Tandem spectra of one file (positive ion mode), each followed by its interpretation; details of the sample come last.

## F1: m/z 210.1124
Large (25-100%): 55.055 [C4H7+ loss of C7H9NO3],101.060 [C5H9O2+ loss of C6H7NO],110.060 [C6H8NO+ loss of C5H8O2],210.112 [C11H16NO3+ precursor]. Medium (5-25%): 70.065 [C4H8N+ loss of C7H8O3],83.049 [C5H7O+ loss of C6H9NO2],182.067,182.080 [C9H12NO3+ loss of C2H4]. Small (0-5%): 192.065,192.101 [C11H14NO2+ loss of H2O].
Call: The ion is C11H16NO3+. Estimated probability 0.99. tR 29 s.

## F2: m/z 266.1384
Large (25-100%): 101.059 [C5H9O2+ loss of C9H11NO2],150.077,166.086 [C9H12NO2+ loss of C5H8O2],266.139 [C14H20NO4+ precursor]. Medium (5-25%): 55.055 [C4H7+],83.049 [C5H7O+ loss of C9H13NO3],84.081 [C5H10N+ loss of C9H10O4],148.076 [C9H10NO+ loss of C5H10O3],194.049,248.139.
Call: The ion is C14H20NO4+. Estimated probability 0.99. tR 30 s.

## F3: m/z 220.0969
Large (25-100%): 90.055 [C3H8NO2+ loss of C9H6O],220.097 [C12H14NO3+ precursor]. Medium (5-25%): 84.081 [C5H10N+ loss of C7H4O3],85.065 [C5H9O+ loss of C7H5NO2],116.034 [C4H6NO3+ loss of C8H8],124.075 [C7H10NO+ loss of C5H4O2],174.091 [C11H12NO+ loss of CH2O2],184.097,202.086 [C12H12NO2+ loss of H2O],202.107.
Call: Best ion formula, uncertain: C12H14NO3+. Estimated probability 0.71. tR 31 s.

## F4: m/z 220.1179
Large (25-100%): 90.055 [C3H8NO2+ loss of C6H10O3],202.107 [C9H16NO4+ loss of H2O]. Medium (5-25%): 72.045 [C3H6NO+ loss of C6H12O4],85.065 [C5H9O+ loss of C4H9NO4],98.023 [C4H4NO2+ loss of C5H14O3],103.075 [C5H11O2+ loss of C4H7NO3],116.034 [C4H6NO3+ loss of C5H12O2],124.075 [C7H10NO+ loss of C2H8O4],184.096 [C9H14NO3+ loss of 2 H2O],220.118 [C9H18NO5+ precursor].
Call: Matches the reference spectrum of pantothenic acid. Formula C9H17NO5, ion [M+H]+, structure CC(C)(CO)C(O)C(=O)NCCC(=O)O. Isomers are not excluded. Compound class: Organooxygen compounds. tR 33 s.

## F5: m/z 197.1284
Large (25-100%): 96.044 [C5H6NO+ loss of C5H11NO],197.128 [C10H17N2O2+ precursor]. Medium (5-25%): 84.081 [C5H10N+ loss of C5H7NO2],97.076 [C5H9N2+ loss of C5H8O2],101.059 [C5H9O2+ loss of C5H8N2],113.964,174.985,178.087.
Call: The ion is C10H17N2O2+. Estimated probability 0.95. tR 34 s.
Structure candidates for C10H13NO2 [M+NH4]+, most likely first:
  butyl pyridine-4-carboxylate, CCCCOC(=O)c1ccncc1: 0.12
  something else: 0.88

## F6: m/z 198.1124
Large (25-100%): 138.091 [C8H12NO+ loss of C2H4O2],198.112 [C10H16NO3+ precursor]. Medium (5-25%): 152.107 [C9H14NO+ loss of CH2O2],180.101 [C10H14NO2+ loss of H2O]. Small (0-5%): 70.065 [C4H8N+ loss of C6H8O3],74.096 [C4H12N+ loss of C6H4O3],81.033,100.075 [C5H10NO+ loss of C5H6O2],112.075 [C6H10NO+ loss of C4H6O2],139.094.
Call: The ion is C10H16NO3+. Estimated probability 1.00. tR 37 s.

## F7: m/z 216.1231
Large (25-100%): 138.091 [C8H12NO+ loss of C2H6O3],198.112 [C10H16NO3+ loss of H2O]. Medium (5-25%): 121.065 [C8H9O+ loss of C2H9NO3],152.107 [C9H14NO+ loss of CH2O2 + H2O],175.087,216.123 [C10H18NO4+ precursor]. Small (0-5%): 55.001,70.066 [C4H8N+ loss of C6H10O4],110.096,213.165.
Call: Ion C10H18NO4+, likely [M+H]+ of C10H17NO4; structure open. Estimated probability 0.94. tR 38 s.

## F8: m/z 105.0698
Large (25-100%): 105.070 [C8H9+ precursor]. Medium (5-25%): 79.054 [C6H7+ loss of C2H2],103.054. Small (0-5%): 51.023,53.039 [C4H5+ loss of C4H4],58.065,60.081,80.058,81.033,95.049.
Call: The ion is C8H9+. Estimated probability 1.00. tR 39 s.

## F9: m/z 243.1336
Large (25-100%): 84.044 [C4H6NO+ loss of C7H13NO3],86.096 [C5H12N+ loss of C6H7NO4],132.102 [C6H14NO2+ loss of C5H5NO2],197.128 [C10H17N2O2+ loss of CH2O2],243.134 [C11H19N2O4+ precursor]. Medium (5-25%): 70.065 [C4H8N+ loss of C7H11NO4],129.066 [C5H9N2O2+ loss of C6H10O2],214.131,229.779,234.871.
Call: Ion C11H19N2O4+, likely [M+H]+ of C11H18N2O4; structure open. Class: Carboxylic acids and derivatives. Estimated probability 0.80. tR 39 s.
Structure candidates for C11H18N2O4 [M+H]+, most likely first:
  3-(5-butan-2-yl-3,6-dioxopiperazin-2-yl)propanoic acid, CCC(C)C1NC(=O)C(CCC(=O)O)NC1=O: 0.07
  PyroglutamylIsoleucine, CCC(C)C(NC(=O)C1CCC(=O)N1)C(=O)O: 0.06
  Pyroglutamylleucine, CC(C)CC(NC(=O)C1CCC(=O)N1)C(=O)O: 0.05
  something else: 0.82

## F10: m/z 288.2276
Large (25-100%): 98.096 [C6H12N+ loss of C8H18N2O3],116.107 [C6H14NO+ loss of C8H16N2O2],128.107 [C7H14NO+ loss of C7H16N2O2],133.133 [C6H17N2O+ loss of C8H13NO2],288.226 [C14H30N3O3+ precursor]. Medium (5-25%): 84.081 [C5H10N+],86.097 [C5H12N+],118.901,273.963.
Call: Ion C14H30N3O3+, likely [M+H]+ of C14H29N3O3; structure open. Class: Carboxylic acids and derivatives. Estimated probability 0.95. tR 40 s.

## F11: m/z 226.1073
Large (25-100%): 126.055 [C6H8NO2+ loss of C5H8O2],226.107 [C11H16NO4+ precursor]. Medium (5-25%): 55.055 [C4H7+ loss of C7H9NO4],83.049 [C5H7O+ loss of C6H9NO3],101.060 [C5H9O2+ loss of C6H7NO2]. Small (0-5%): 59.049,82.065 [C5H8N+ loss of C6H8O4],127.039 [C6H7O3+ loss of C5H9NO],127.059,208.096 [C11H14NO3+ loss of H2O].
Call: Ion C11H16NO4+, likely [M+H]+ of C11H15NO4; structure open. Estimated probability 0.95. tR 43 s.
Structure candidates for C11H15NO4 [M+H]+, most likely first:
  5-(3-hydroxy-2-methyl-4-oxo-1-pyridinyl)pentanoic acid, Cc1c(O)c(=O)ccn1CCCCC(=O)O: 0.17
  Cc1cc(O)cc(=O)n1CCCCC(=O)O (in silico): 0.06
  something else: 0.77

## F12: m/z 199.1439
Large (25-100%): 74.096 [C4H12N+ loss of C6H7NO2],199.144 [C10H19N2O2+ precursor]. Medium (5-25%): 100.076 [C5H10NO+ loss of C5H9NO],138.091 [C8H12NO+ loss of C2H7NO]. Small (0-5%): 72.081 [C4H10N+ loss of C6H9NO2],146.944,151.126,152.107 [C9H14NO+ loss of CH5NO],153.130.
Call: The ion is C10H19N2O2+. Estimated probability 0.99. tR 47 s.
Structure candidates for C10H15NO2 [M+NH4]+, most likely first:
  Etilefrine, CCNCC(O)c1cccc(O)c1: 0.23
  something else: 0.77

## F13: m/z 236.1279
Large (25-100%): 105.070 [C8H9+ loss of C5H9NO3],137.107,236.127 [C13H18NO3+ precursor]. Medium (5-25%): 55.055 [C4H7+ loss of C9H11NO3],101.060 [C5H9O2+ loss of C8H9NO],218.093. Small (0-5%): 68.888,78.068.
Call: The ion is C13H18NO3+. Estimated probability 0.99. tR 50 s.

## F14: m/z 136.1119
Large (25-100%): 136.112 [C9H14N+ precursor]. Medium (5-25%): 91.054 [C7H7+ loss of C2H7N],121.088 [C8H11N+•]. Small (0-5%): 72.937,76.933,81.070 [C6H9+ loss of C3H5N],90.948,117.959,119.049,120.080 [C8H10N+ loss of CH4].
Call: The ion is C9H14N+. Estimated probability 1.00. tR 55 s.

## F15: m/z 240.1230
Large (25-100%): 140.070 [C7H10NO2+ loss of C5H8O2],240.123 [C12H18NO4+ precursor]. Medium (5-25%): 55.055 [C4H7+ loss of C8H11NO4],83.049 [C5H7O+ loss of C7H11NO3],101.060 [C5H9O2+ loss of C7H9NO2]. Small (0-5%): 125.047,133.971,181.046,207.904.
Call: The ion is C12H18NO4+. Estimated probability 0.99. tR 72 s.
Structure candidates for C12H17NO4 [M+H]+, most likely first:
  CCc1c(O)c(=O)ccn1CCCCC(=O)O (in silico): 0.17
  something else: 0.83

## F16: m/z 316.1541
Large (25-100%): 216.102 [C13H14NO2+ loss of C5H8O2],316.155 [C18H22NO4+ precursor]. Medium (5-25%): 55.055 [C4H7+],81.012,84.081 [C5H10N+],101.059 [C5H9O2+],101.929,163.891,200.799,216.123 [C10H18NO4+ loss of C8H4].
Call: The ion is C18H22NO4+. Estimated probability 0.98. tR 79 s.

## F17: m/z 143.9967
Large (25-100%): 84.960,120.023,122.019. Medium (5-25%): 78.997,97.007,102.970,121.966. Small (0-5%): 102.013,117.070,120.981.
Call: No confident match or formula. tR 98 s.

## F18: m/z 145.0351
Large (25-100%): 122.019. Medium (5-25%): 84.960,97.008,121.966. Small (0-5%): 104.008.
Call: Unassigned. tR 104 s.

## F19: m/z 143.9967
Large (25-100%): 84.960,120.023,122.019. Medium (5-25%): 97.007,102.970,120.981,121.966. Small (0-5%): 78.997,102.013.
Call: Not annotated. tR 108 s.

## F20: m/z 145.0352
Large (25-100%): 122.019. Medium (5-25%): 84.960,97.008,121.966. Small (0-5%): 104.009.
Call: No confident match or formula. tR 115 s.

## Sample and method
Sample origin: Rattus norvegicus
Mass spectrometer: Q Exactive
Sample: method: C18 reverse phase, positive mode, Q Exactive; extract: 50% MeOH; material: cecum; setting: site MI
Dataset: CMI - SEED - Cecum Metabolomics
Repository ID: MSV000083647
